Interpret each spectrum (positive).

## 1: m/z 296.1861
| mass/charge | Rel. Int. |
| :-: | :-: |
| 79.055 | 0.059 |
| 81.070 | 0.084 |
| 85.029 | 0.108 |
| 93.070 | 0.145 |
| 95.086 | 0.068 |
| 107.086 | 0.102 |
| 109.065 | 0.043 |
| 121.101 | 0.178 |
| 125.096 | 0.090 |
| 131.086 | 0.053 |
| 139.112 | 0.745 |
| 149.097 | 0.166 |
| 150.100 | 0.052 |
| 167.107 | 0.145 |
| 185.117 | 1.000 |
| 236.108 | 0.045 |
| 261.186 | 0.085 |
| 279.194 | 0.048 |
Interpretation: Ion formula C16H26NO4+; adduct and structure open. It comes off at 9.3 min.

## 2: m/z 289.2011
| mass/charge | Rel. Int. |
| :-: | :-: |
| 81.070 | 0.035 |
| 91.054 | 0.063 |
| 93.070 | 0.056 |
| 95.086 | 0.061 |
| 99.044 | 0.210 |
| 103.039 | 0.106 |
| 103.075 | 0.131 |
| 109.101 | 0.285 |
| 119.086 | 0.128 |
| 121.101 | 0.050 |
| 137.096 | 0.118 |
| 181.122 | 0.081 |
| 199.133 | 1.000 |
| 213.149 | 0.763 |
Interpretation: Ion C15H29O5+, likely [M+H]+ of C15H28O5; structure open. It comes off at 9.4 min.

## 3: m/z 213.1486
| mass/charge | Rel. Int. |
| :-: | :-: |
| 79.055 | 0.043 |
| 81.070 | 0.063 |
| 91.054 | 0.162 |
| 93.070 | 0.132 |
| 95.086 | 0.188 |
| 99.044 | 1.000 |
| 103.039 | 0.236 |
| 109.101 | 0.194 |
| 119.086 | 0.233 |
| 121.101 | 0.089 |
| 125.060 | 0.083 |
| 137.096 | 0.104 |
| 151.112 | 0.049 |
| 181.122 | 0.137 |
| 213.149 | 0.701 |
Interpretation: Ion formula C12H21O3+; adduct and structure open. It comes off at 9.4 min.

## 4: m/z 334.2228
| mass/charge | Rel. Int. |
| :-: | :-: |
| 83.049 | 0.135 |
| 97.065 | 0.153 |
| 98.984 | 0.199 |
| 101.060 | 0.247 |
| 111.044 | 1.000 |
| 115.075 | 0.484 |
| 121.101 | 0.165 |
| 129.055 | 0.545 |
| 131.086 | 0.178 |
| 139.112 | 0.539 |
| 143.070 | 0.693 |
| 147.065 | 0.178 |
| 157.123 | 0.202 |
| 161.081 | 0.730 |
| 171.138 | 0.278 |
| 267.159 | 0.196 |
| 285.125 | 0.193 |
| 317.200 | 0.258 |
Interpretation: Ion C16H32NO6+, likely [M+NH4]+ of C16H28O6; structure open. It comes off at 9.4 min.

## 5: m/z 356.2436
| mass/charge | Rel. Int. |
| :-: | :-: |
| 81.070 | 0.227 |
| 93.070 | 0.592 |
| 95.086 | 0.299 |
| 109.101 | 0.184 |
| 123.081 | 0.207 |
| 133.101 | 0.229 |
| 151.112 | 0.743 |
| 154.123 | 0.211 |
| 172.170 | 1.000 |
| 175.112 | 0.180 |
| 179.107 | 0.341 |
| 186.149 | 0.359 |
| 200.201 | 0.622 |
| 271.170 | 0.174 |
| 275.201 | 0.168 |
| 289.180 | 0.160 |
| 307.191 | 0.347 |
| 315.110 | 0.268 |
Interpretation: Ion formula C19H34NO5+; adduct and structure open. It comes off at 9.4 min.

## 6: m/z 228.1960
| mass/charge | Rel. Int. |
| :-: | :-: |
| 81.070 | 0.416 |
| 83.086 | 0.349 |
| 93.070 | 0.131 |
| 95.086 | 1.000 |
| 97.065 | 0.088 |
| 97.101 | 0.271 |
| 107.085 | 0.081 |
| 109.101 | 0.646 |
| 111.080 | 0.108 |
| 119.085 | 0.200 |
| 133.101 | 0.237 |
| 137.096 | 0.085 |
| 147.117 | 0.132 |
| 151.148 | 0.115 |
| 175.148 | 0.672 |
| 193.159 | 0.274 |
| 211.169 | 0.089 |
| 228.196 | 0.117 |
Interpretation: Ion formula C13H26NO2+; adduct and structure open. Class: Fatty Acyls. It comes off at 9.4 min.

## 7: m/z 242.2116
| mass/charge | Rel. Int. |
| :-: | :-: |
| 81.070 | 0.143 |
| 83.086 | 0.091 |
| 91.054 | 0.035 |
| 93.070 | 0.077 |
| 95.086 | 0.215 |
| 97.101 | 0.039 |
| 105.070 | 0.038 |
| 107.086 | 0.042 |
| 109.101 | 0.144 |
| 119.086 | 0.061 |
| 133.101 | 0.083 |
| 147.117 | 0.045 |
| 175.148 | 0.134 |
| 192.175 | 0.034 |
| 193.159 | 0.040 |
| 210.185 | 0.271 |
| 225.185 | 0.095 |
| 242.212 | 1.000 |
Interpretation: Ion formula C14H28NO2+; adduct and structure open. It comes off at 9.4 min.

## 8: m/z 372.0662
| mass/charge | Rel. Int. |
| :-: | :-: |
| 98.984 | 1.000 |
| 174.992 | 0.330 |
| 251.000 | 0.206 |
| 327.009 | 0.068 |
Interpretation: No confident match or formula. It comes off at 9.5 min.

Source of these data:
Source given for the study: environmental samples
Instrument: Q Exactive
Sample: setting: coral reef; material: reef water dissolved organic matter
Dataset: Moorea2021 Diel PearlJam Recharge
Accession: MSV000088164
